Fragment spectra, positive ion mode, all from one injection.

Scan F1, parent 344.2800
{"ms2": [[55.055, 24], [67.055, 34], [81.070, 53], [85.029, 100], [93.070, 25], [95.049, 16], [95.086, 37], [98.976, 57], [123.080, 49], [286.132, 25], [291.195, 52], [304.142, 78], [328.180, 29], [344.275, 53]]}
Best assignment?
The ion is C19H38NO4+. Estimated probability 0.99. RT 331 s.

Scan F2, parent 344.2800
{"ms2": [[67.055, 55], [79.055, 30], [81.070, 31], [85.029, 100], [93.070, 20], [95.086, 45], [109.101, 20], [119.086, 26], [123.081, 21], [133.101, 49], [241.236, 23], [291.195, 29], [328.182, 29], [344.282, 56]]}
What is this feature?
The ion is C19H38NO4+. Estimated probability 1.00. RT 332 s.

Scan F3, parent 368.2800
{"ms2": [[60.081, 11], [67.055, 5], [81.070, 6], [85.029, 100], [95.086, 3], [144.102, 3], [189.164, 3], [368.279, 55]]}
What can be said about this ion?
CAR 14:2, C21H37NO4, [M+H]+; acylcarnitine by its class-specific fragments. RT 333 s.

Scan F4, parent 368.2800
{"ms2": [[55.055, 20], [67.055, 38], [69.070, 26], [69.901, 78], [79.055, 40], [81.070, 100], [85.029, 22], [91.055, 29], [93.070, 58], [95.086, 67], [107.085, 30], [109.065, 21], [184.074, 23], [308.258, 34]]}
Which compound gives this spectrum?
The ion is C21H38NO4+. Estimated probability 0.96. RT 331 s.

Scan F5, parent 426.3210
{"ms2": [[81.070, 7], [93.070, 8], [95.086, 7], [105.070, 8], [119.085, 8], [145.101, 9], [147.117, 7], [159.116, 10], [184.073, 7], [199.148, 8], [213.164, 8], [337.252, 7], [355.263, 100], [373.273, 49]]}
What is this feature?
cholic acid, C24H40O5, [M+NH4]+, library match (level 2). SMILES CC(CCC(=O)O)C1CCC2C3C(O)CC4CC(O)CCC4(C)C3CC(O)C12C. RT 334 s.

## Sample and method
Species: Papio
Acquired on: Q Exactive
Preparation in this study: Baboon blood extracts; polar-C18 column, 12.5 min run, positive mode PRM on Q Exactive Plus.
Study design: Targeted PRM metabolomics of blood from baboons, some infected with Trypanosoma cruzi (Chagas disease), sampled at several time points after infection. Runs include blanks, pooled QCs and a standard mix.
Material: blood
Method: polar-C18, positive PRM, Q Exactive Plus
Project: Massive UTEP BB Pos PRM 04192019
